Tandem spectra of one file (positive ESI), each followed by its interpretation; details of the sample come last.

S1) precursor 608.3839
87.044, 13 [C4H7O2+] | 89.059, 100 [C4H9O2+] | 107.070, 6 | 131.070, 4 | 133.086, 61 [C6H13O3+] | 177.112, 6 [C8H17O4+]
Annotation: Level 3: C26H54O14 | [M+NH4]+ | HO-PEG13-OH or isomer | OCCOCCOCCOCCOCCOCCOCCOCCOCCOCCOCCOCCOCCO. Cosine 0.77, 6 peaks. Retention 7.8 min.

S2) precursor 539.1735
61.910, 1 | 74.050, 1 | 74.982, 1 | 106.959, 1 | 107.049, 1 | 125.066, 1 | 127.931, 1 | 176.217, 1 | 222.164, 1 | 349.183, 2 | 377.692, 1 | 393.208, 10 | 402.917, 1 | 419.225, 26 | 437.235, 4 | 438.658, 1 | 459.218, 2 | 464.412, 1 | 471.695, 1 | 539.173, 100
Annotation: Unknown. Retention 5.9 min.

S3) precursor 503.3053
87.044, 11 [C4H7O2+] | 89.059, 100 [C4H9O2+ (*CCOCCO)] | 107.070, 6 [C4H11O3+ (*OCCOCCO)] | 133.086, 49 [C6H13O3+ (*CCOCCOCCO)] | 177.111, 3 [C8H17O4+ (*CCOCCOCCOCCO)]
Annotation: Level 2: undecaethylene glycol | C22H46O12 | [M+H]+ | OCCOCCOCCOCCOCCOCCOCCOCCOCCOCCOCCO No standard was run, so an isomer is possible. Retention 6.8 min.

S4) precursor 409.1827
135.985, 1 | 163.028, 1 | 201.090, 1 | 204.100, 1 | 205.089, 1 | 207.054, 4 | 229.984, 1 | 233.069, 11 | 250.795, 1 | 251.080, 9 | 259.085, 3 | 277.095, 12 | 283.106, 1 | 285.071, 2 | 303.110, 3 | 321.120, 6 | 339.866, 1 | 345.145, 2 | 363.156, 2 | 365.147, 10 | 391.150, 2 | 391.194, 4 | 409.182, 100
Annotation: Unknown. Retention 5.0 min.

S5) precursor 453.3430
100.112, 27 [C6H14N+] | 128.071, 3 [C6H10NO2+] | 139.086, 3 [C7H11N2O+] | 182.154, 6 [C11H20NO+] | 209.165, 68 [C12H21N2O+] | 210.149, 71 [C12H20NO2+] | 226.191, 26 [C12H24N3O+] | 227.175, 7 [C12H23N2O2+] | 228.159, 7 [C12H22NO3+] | 308.269, 3 | 326.280, 30 [C18H36N3O2+] | 335.244, 6 [C18H31N4O2+] | 336.228, 36 [C18H30N3O3+] | 343.305, 2 | 417.322, 3 [C24H41N4O2+] | 435.332, 45 [C24H43N4O3+] | 453.343, 100 [C24H45N4O4+ (precursor)]
Annotation: The ion is C24H45N4O4+. Confidence 1.00. Retention 7.2 min.

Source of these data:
Source given for the study: environmental samples
MS platform: Q Exactive
Preparation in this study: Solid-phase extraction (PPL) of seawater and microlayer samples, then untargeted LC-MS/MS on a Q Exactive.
Setting: seaspray mesocosm
Material: sea surface microlayer
Extract: solid-phase extraction (PPL)
Project: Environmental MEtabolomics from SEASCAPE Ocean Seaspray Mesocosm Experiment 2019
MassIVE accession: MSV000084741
